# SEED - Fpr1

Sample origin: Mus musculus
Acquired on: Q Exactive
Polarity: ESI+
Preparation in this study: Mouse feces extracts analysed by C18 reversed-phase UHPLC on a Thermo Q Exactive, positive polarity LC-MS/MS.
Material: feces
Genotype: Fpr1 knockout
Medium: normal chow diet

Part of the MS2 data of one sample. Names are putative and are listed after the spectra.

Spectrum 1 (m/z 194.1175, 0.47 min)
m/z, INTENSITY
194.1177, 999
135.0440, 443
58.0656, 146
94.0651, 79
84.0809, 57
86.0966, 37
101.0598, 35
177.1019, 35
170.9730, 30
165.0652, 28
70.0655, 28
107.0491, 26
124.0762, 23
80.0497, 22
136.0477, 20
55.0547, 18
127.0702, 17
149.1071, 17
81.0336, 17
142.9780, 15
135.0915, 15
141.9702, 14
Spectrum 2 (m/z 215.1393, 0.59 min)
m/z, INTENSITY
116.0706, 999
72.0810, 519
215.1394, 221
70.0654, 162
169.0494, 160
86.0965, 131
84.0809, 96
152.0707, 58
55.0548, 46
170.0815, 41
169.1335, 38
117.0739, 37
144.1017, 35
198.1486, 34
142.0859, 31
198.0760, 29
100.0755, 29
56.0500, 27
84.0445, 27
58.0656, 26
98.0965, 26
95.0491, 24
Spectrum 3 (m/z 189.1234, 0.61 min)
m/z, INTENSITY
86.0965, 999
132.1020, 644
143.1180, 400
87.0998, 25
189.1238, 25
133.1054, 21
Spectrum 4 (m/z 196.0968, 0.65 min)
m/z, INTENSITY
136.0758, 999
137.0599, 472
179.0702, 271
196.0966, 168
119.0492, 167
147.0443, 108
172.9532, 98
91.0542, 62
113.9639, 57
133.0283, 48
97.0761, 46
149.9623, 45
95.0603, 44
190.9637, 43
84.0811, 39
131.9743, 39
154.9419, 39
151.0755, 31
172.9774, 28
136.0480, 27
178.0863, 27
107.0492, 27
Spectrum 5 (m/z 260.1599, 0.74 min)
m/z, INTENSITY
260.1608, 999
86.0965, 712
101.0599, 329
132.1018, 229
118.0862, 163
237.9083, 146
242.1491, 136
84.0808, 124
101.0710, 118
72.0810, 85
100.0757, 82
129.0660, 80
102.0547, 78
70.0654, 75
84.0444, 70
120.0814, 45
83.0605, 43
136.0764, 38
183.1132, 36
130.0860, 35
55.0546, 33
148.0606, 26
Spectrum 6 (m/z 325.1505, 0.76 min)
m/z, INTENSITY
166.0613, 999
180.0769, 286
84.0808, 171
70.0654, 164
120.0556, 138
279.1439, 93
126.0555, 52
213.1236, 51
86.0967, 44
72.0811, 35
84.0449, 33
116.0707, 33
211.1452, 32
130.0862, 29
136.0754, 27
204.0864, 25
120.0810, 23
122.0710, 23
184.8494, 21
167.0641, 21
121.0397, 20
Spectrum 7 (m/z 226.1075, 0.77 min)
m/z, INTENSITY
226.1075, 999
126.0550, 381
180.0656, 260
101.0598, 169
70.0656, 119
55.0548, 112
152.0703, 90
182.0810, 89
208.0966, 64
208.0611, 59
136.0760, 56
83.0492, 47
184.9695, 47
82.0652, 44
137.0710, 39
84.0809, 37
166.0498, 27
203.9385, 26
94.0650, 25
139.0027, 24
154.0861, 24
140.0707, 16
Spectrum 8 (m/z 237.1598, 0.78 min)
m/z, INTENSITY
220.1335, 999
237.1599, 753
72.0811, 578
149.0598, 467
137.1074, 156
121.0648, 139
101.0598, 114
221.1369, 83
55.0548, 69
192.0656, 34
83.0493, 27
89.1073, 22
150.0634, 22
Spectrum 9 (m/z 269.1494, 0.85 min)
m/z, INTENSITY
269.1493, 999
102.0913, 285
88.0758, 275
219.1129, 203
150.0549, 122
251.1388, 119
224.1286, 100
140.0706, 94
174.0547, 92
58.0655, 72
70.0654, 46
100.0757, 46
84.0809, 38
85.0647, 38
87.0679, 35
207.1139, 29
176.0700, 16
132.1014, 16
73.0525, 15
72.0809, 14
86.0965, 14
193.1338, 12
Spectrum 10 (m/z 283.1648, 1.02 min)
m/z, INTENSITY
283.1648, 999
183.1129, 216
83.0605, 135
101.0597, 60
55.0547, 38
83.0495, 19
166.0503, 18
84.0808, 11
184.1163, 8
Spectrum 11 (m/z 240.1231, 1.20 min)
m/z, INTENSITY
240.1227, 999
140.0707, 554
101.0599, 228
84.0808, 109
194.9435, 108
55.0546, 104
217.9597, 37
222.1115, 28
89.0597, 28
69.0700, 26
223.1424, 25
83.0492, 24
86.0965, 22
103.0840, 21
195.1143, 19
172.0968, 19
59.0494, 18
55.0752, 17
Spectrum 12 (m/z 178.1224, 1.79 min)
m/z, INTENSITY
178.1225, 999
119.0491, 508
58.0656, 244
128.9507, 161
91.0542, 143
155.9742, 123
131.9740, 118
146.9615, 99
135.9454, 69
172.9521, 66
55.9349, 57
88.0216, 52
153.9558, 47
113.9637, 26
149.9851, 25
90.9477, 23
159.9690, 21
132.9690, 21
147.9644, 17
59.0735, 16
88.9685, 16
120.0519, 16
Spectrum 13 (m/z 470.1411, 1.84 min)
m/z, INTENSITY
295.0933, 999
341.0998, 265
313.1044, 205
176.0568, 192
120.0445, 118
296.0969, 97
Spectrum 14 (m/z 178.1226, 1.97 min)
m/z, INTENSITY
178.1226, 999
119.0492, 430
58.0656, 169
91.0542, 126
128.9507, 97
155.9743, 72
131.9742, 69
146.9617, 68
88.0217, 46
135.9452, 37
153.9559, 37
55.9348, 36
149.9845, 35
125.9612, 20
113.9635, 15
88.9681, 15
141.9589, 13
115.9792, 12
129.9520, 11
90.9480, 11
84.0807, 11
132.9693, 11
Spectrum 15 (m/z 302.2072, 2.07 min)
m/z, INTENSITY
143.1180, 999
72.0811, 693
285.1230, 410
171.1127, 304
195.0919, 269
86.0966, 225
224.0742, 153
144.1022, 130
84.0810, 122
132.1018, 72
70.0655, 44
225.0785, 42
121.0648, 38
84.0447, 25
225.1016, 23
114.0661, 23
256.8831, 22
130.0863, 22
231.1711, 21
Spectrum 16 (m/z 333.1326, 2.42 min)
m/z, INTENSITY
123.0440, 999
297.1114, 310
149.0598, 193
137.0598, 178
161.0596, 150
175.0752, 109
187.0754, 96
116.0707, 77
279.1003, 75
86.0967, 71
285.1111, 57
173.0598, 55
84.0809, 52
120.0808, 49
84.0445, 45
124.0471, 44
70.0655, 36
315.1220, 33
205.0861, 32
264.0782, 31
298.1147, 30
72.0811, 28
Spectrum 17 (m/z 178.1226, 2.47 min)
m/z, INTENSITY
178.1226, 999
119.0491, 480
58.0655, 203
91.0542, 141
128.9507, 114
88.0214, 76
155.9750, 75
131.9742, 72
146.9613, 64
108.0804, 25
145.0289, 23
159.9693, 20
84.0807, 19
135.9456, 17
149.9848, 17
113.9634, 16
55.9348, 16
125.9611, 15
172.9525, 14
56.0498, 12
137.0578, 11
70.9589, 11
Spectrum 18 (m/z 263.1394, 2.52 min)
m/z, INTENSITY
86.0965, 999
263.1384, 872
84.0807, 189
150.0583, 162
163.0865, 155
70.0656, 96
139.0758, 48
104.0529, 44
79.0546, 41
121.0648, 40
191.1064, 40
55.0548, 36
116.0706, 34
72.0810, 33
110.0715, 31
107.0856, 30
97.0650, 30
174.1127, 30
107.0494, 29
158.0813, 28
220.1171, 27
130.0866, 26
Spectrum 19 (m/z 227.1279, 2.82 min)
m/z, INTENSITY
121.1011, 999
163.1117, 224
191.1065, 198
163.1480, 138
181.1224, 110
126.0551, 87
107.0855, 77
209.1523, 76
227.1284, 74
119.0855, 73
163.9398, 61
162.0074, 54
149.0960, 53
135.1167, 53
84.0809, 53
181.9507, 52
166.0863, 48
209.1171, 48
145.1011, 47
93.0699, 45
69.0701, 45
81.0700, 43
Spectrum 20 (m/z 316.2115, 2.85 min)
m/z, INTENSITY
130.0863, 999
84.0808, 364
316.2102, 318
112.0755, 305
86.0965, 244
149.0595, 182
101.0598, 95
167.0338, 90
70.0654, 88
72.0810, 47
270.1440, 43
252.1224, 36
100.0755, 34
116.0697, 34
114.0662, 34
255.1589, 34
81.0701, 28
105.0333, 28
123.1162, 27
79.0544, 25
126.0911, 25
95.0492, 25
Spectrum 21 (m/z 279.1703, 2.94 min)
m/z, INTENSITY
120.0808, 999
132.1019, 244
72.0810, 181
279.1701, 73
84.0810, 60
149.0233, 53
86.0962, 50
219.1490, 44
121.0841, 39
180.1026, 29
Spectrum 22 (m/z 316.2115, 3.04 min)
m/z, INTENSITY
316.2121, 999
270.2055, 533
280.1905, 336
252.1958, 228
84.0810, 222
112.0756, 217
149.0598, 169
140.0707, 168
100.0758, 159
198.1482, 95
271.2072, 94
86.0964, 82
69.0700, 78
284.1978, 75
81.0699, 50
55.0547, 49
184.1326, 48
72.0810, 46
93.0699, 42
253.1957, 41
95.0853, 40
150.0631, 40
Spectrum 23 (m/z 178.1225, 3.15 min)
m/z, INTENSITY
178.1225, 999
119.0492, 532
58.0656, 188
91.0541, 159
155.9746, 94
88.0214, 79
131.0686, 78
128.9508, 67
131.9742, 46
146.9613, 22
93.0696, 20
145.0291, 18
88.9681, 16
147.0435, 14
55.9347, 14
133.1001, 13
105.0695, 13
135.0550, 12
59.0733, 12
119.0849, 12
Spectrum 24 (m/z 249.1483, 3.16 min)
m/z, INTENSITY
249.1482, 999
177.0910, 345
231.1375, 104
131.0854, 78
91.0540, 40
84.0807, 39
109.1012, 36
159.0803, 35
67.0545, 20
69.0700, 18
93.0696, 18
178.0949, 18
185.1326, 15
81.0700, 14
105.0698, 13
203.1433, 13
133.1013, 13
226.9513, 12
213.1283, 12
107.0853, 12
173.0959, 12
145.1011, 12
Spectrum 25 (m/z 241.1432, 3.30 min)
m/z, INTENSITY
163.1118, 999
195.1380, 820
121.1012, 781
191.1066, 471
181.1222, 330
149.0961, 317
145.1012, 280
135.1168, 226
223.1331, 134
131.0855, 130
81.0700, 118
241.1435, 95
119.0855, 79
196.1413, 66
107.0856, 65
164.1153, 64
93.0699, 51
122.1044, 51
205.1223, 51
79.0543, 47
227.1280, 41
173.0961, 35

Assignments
1 (194.1175): The ion is C11H16NO2+.
Structure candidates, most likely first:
(4-carboxyphenyl)methyl-trimethylazanium, C[N+](C)(C)Cc1ccc(C(=O)O)cc1 as [M]+ 0.09
Butyl 4-aminobenzoate, CCCCOC(=O)c1ccc(N)cc1 as [M+H]+ 0.06
something else 0.85
Peak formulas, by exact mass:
194.1177 C11H16NO2+ (precursor)
135.0440 C8H7O2+ (C3H9N lost)
124.0762 C7H10NO+ (C4H6O lost)
107.0491 C7H7O+ (C4H9NO lost)
101.0598 C5H9O2+ (C6H7N lost)
94.0651 C6H8N+
86.0966 C5H12N+
84.0809 C5H10N+
80.0497 C5H6N+
70.0655 C4H8N+
58.0656 C3H8N+
55.0547 C4H7+
2 (215.1393): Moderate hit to Valylproline, CC(C)C(N)C(=O)N1CCCC1C(=O)O; C10H18N2O3 as [M+H]+. The formula is firmer than the structure. Belongs to Carboxylic acids and derivatives.
Peak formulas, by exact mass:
215.1394 C10H19N2O3+ (precursor)
170.0815 C8H12NO3+ (C2H7N lost)
116.0706 C5H10NO2+ (C5H9NO lost)
86.0965 C5H12N+
84.0809 C5H10N+
72.0810 C4H10N+
70.0654 C4H8N+
55.0548 C4H7+
3 (189.1234): Likely formula C8H16N2O3 ([M+H]+, ion C8H17N2O3+). Class: Carboxylic acids and derivatives.
Structure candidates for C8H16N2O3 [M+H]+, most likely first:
Gly-Ile, CCC(C)C(NC(=O)CN)C(=O)O 0.16
Gly-Leu, CC(C)CC(NC(=O)CN)C(=O)O 0.12
something else 0.72
Peak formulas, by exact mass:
189.1238 C8H17N2O3+ (precursor)
143.1180 C7H15N2O+ (CH2O2 lost)
132.1020 C6H14NO2+ (C2H3NO lost)
86.0965 C5H12N+
4 (196.0968): C10H13NO3, [M+H]+: Tyrosine methyl ester or an isomer (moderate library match). COC(=O)C(N)Cc1ccc(O)cc1. Class: Organic acids and derivatives / Carboxylic acids and derivatives.
Peak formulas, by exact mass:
196.0966 C10H14NO3+ (precursor)
179.0702 C10H11O3+ (NH3 lost)
151.0755 C9H11O2+ (CH3NO lost)
147.0443 C9H7O2+ (CH7NO lost)
137.0599 C8H9O2+ (C2H5NO lost)
136.0758 C8H10NO+ (C2H4O2 lost)
119.0492 C8H7O+ (C2H7NO2 lost)
91.0542 C7H7+
5 (260.1599): Likely formula C11H21N3O4 ([M+H]+, ion C11H22N3O4+).
Peak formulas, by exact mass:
260.1608 C11H22N3O4+ (precursor)
242.1491 C11H20N3O3+ (H2O lost)
183.1132 C9H15N2O2+ (C2H7NO2 lost)
136.0764 C8H10NO+
132.1018 C6H14NO2+
130.0860 C6H12NO2+
129.0660 C5H9N2O2+
120.0814 C8H10N+
118.0862 C5H12NO2+
102.0547 C4H8NO2+
101.0710 C4H9N2O+
101.0599 C5H9O2+
100.0757 C5H10NO+
86.0965 C5H12N+
84.0808 C5H10N+
84.0444 C4H6NO+
83.0605 C4H7N2+
72.0810 C4H10N+
70.0654 C4H8N+
55.0546 C4H7+
6 (325.1505): The ion is C14H21N4O5+. This ion alone may not settle the call.
Peak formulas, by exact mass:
279.1439 C13H19N4O3+ (CH2O2 lost)
213.1236 C10H17N2O3+
180.0769 C8H10N3O2+
166.0613 C7H8N3O2+
126.0555 C6H8NO2+
120.0556 C6H6N3+
86.0967 C5H12N+
84.0808 C5H10N+
70.0654 C4H8N+
7 (226.1075): Likely formula C11H15NO4 ([M+H]+, ion C11H16NO4+).
Structure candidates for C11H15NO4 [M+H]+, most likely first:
5-(3-hydroxy-2-methyl-4-oxo-1-pyridinyl)pentanoic acid, Cc1c(O)c(=O)ccn1CCCCC(=O)O 0.25
Cc1cc(O)cc(=O)n1CCCCC(=O)O (in silico) 0.04
something else 0.71
Peak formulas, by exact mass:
226.1075 C11H16NO4+ (precursor)
208.0966 C11H14NO3+ (H2O lost)
182.0810 C9H12NO3+ (C2H4O lost)
180.0656 C9H10NO3+ (C2H6O lost)
166.0498 C8H8NO3+ (C3H8O lost)
154.0861 C8H12NO2+ (C3H4O2 lost)
152.0703 C8H10NO2+ (C3H6O2 lost)
140.0707 C7H10NO2+ (C4H6O2 lost)
136.0760 C8H10NO+ (C3H6O3 lost)
126.0550 C6H8NO2+
101.0598 C5H9O2+
94.0650 C6H8N+
84.0809 C5H10N+
83.0492 C5H7O+
82.0652 C5H8N+
70.0656 C4H8N+
55.0548 C4H7+
8 (237.1598): Likely formula C13H20N2O2 ([M+H]+, ion C13H21N2O2+). Class: Benzene and substituted derivatives.
Structure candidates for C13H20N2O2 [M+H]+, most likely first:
N-(4-aminobutyl)-3-(2-hydroxyphenyl)propanamide, NCCCCNC(=O)CCc1ccccc1O 0.10
N-(4-aminobutyl)-3-(4-hydroxyphenyl)propanimidic acid, NCCCCNC(=O)CCc1ccc(O)cc1 0.08
NCCCCNC(=O)CCc1cccc(O)c1 (in silico) 0.03
something else 0.79
Peak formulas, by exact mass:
237.1599 C13H21N2O2+ (precursor)
220.1335 C13H18NO2+ (NH3 lost)
149.0598 C9H9O2+ (C4H12N2 lost)
137.1074 C8H13N2+
121.0648 C8H9O+
101.0598 C5H9O2+
72.0811 C4H10N+
55.0548 C4H7+
9 (269.1494): Best ion formula, uncertain: C13H21N2O4+. This ion alone may not settle the call.
Peak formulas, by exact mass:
269.1493 C13H21N2O4+ (precursor)
251.1388 C13H19N2O3+ (H2O lost)
224.1286 C12H18NO3+ (CH3NO lost)
219.1129 C12H15N2O2+ (CH6O2 lost)
207.1139 C11H15N2O2+ (C2H6O2 lost)
193.1338 C11H17N2O+ (C2H4O3 lost)
176.0700 C10H10NO2+ (C3H11NO2 lost)
174.0547 C10H8NO2+ (C3H13NO2 lost)
150.0549 C8H8NO2+
140.0706 C7H10NO2+
132.1014 C6H14NO2+
102.0913 C5H12NO+
100.0757 C5H10NO+
88.0758 C4H10NO+
86.0965 C5H12N+
85.0647 C5H9O+
84.0809 C5H10N+
72.0809 C4H10N+
70.0654 C4H8N+
58.0655 C3H8N+
10 (283.1648): Best ion formula, uncertain: C14H23N2O4+.
Structure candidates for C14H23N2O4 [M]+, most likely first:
Cc1n(CCCCC(=O)O)cc[n+]1CCCCC(=O)O (in silico) 0.16
something else 0.84
Peak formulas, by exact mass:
283.1648 C14H23N2O4+ (precursor)
183.1129 C9H15N2O2+
166.0503 C8H8NO3+
101.0597 C5H9O2+
84.0808 C5H10N+
83.0605 C4H7N2+
83.0495 C5H7O+
55.0547 C4H7+
11 (240.1231): The ion is C12H18NO4+.
Structure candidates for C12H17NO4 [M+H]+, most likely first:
CCc1c(O)c(=O)ccn1CCCCC(=O)O (in silico) 0.17
something else 0.83
Peak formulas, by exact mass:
240.1227 C12H18NO4+ (precursor)
222.1115 C12H16NO3+ (H2O lost)
140.0707 C7H10NO2+
101.0599 C5H9O2+
89.0597 C4H9O2+
84.0808 C5H10N+
83.0492 C5H7O+
69.0700 C5H9+
55.0546 C4H7+
12 (178.1224): The ion is C11H16NO+.
Structure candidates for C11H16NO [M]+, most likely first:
(2-formylphenyl)methyl-trimethylazanium, C[N+](C)(C)Cc1ccccc1C=O 0.28
trimethyl(phenacyl)azanium, C[N+](C)(C)CC(=O)c1ccccc1 0.17
(3-formylphenyl)methyl-trimethylazanium, C[N+](C)(C)Cc1cccc(C=O)c1 0.11
(4-formylphenyl)methyl-trimethylazanium, C[N+](C)(C)Cc1ccc(C=O)cc1 0.07
something else 0.37
Peak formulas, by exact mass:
178.1225 C11H16NO+ (precursor)
119.0491 C8H7O+ (C3H9N lost)
91.0542 C7H7+ (C4H9NO lost)
58.0656 C3H8N+
13 (470.1411): Likely formula C20H19N7O7 ([M+H]+, ion C20H20N7O7+). Class: Carboxylic acids and derivatives.
Structure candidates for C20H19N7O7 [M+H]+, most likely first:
N=c1nc(O)c2nc(CN(C=O)c3ccc(C(=O)NC(CCC(=O)O)C(=O)O)cc3)cnc2[nH]1 0.45
something else 0.55
Peak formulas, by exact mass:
341.0998 C15H13N6O4+
176.0568 C7H6N5O+
120.0445 C7H6NO+
14 (178.1226): The ion is C11H16NO+.
Structure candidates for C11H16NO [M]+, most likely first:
(2-formylphenyl)methyl-trimethylazanium, C[N+](C)(C)Cc1ccccc1C=O 0.28
trimethyl(phenacyl)azanium, C[N+](C)(C)CC(=O)c1ccccc1 0.17
(3-formylphenyl)methyl-trimethylazanium, C[N+](C)(C)Cc1cccc(C=O)c1 0.11
(4-formylphenyl)methyl-trimethylazanium, C[N+](C)(C)Cc1ccc(C=O)cc1 0.07
something else 0.37
Peak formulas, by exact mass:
178.1226 C11H16NO+ (precursor)
119.0492 C8H7O+ (C3H9N lost)
91.0542 C7H7+ (C4H9NO lost)
58.0656 C3H8N+
15 (302.2072): Likely formula C14H27N3O4 ([M+H]+, ion C14H28N3O4+).
Structure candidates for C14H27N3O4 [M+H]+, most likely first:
Ala-Val-Ile, CCC(C)C(NC(=O)C(NC(=O)C(C)N)C(C)C)C(=O)O 0.17
Ala-Val-Leu, CC(C)CC(NC(=O)C(NC(=O)C(C)N)C(C)C)C(=O)O 0.12
something else 0.71
Peak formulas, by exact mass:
171.1127 C8H15N2O2+
144.1022 C7H14NO2+
143.1180 C7H15N2O+
132.1018 C6H14NO2+
86.0966 C5H12N+
84.0810 C5H10N+
72.0811 C4H10N+
70.0655 C4H8N+
16 (333.1326): Likely formula C18H20O6 ([M+H]+, ion C18H21O6+).
Peak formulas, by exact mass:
297.1114 C18H17O4+ (2 H2O lost)
285.1111 C17H17O4+ (CH4O2 lost)
279.1003 C18H15O3+ (3 H2O lost)
187.0754 C12H11O2+
175.0752 C11H11O2+
173.0598 C11H9O2+
161.0596 C10H9O2+
149.0598 C9H9O2+
137.0598 C8H9O2+
123.0440 C7H7O2+
17 (178.1226): The ion is C11H16NO+.
Structure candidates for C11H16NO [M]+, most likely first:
(2-formylphenyl)methyl-trimethylazanium, C[N+](C)(C)Cc1ccccc1C=O 0.28
trimethyl(phenacyl)azanium, C[N+](C)(C)CC(=O)c1ccccc1 0.17
(3-formylphenyl)methyl-trimethylazanium, C[N+](C)(C)Cc1cccc(C=O)c1 0.11
(4-formylphenyl)methyl-trimethylazanium, C[N+](C)(C)Cc1ccc(C=O)cc1 0.07
something else 0.37
Peak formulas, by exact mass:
178.1226 C11H16NO+ (precursor)
119.0491 C8H7O+ (C3H9N lost)
108.0804 C7H10N+ (C4H6O lost)
91.0542 C7H7+ (C4H9NO lost)
58.0655 C3H8N+
18 (263.1394): Formula C14H18N2O3 ([M+H]+), rings plus double bonds: 7. No structure assigned.
Peak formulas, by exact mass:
263.1384 C14H19N2O3+ (precursor)
163.0865 C9H11N2O+
139.0758 C8H11O2+
121.0648 C8H9O+
86.0965 C5H12N+
84.0807 C5H10N+
79.0546 C6H7+
70.0656 C4H8N+
19 (227.1279): The ion is C12H19O4+.
Peak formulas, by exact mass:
227.1284 C12H19O4+ (precursor)
209.1171 C12H17O3+ (H2O lost)
191.1065 C12H15O2+ (2 H2O lost)
181.1224 C11H17O2+ (CH2O2 lost)
163.1117 C11H15O+ (CH2O2 + H2O lost)
149.0960 C10H13O+ (C2H6O3 lost)
145.1011 C11H13+ (CH6O4 lost)
135.1167 C10H15+ (C2H4O4 lost)
121.1011 C9H13+
119.0855 C9H11+
107.0855 C8H11+
93.0699 C7H9+
81.0700 C6H9+
69.0701 C5H9+
20 (316.2115): Best ion formula, uncertain: C16H30NO5+.
Peak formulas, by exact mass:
316.2102 C16H30NO5+ (precursor)
167.0338 C8H7O4+
149.0595 C9H9O2+
130.0863 C6H12NO2+
112.0755 C6H10NO+
101.0598 C5H9O2+
86.0965 C5H12N+
84.0808 C5H10N+
72.0810 C4H10N+
70.0654 C4H8N+
21 (279.1703): Likely formula C15H22N2O3 ([M+H]+, ion C15H23N2O3+). Class: Carboxylic acids and derivatives.
Peak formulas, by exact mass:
279.1701 C15H23N2O3+ (precursor)
219.1490 C13H19N2O+ (C2H4O2 lost)
149.0233 C8H5O3+
132.1019 C6H14NO2+
120.0808 C8H10N+
86.0962 C5H12N+
84.0810 C5H10N+
72.0810 C4H10N+
22 (316.2115): Likely formula C16H29NO5 ([M+H]+, ion C16H30NO5+).
Peak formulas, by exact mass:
316.2121 C16H30NO5+ (precursor)
280.1905 C16H26NO3+ (2 H2O lost)
270.2055 C15H28NO3+ (CH2O2 lost)
252.1958 C15H26NO2+ (CH2O2 + H2O lost)
198.1482 C11H20NO2+
184.1326 C10H18NO2+
149.0598 C9H9O2+
140.0707 C7H10NO2+
112.0756 C6H10NO+
100.0758 C5H10NO+
95.0853 C7H11+
93.0699 C7H9+
86.0964 C5H12N+
84.0810 C5H10N+
81.0699 C6H9+
72.0810 C4H10N+
69.0700 C5H9+
55.0547 C4H7+
23 (178.1225): The ion is C11H16NO+.
Structure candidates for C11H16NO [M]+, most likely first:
(2-formylphenyl)methyl-trimethylazanium, C[N+](C)(C)Cc1ccccc1C=O 0.28
trimethyl(phenacyl)azanium, C[N+](C)(C)CC(=O)c1ccccc1 0.17
(3-formylphenyl)methyl-trimethylazanium, C[N+](C)(C)Cc1cccc(C=O)c1 0.11
(4-formylphenyl)methyl-trimethylazanium, C[N+](C)(C)Cc1ccc(C=O)cc1 0.07
something else 0.37
Peak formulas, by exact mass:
178.1225 C11H16NO+ (precursor)
119.0492 C8H7O+ (C3H9N lost)
91.0541 C7H7+ (C4H9NO lost)
58.0656 C3H8N+
24 (249.1483): The ion is best explained as C15H21O3+.
Peak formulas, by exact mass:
249.1482 C15H21O3+ (precursor)
231.1375 C15H19O2+ (H2O lost)
185.1326 C14H17+ (CH2O2 + H2O lost)
177.0910 C11H13O2+ (C4H8O lost)
159.0803 C11H11O+ (C4H10O2 lost)
131.0854 C10H11+
109.1012 C8H13+
93.0696 C7H9+
91.0540 C7H7+
81.0700 C6H9+
69.0700 C5H9+
67.0545 C5H7+
25 (241.1432): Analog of 6-Acetoxy-piliformic-acid (CC(=O)OCCCCCC=C(C(=O)O)C(C)C(=O)O); mass difference -31.9898, -O2. Likely C13H20O4, observed as [M+H]+. The link is tentative.
Peak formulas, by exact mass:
241.1435 C13H21O4+ (precursor)
227.1280 C12H19O4+ (CH2 lost)
223.1331 C13H19O3+ (H2O lost)
195.1380 C12H19O2+ (CH2O2 lost)
181.1222 C11H17O2+ (C2H4O2 lost)
163.1118 C11H15O+ (C2H6O3 lost)
149.0961 C10H13O+ (C3H8O3 lost)
145.1012 C11H13+ (C2H8O4 lost)
135.1168 C10H15+
131.0855 C10H11+
121.1012 C9H13+
93.0699 C7H9+
79.0543 C6H7+
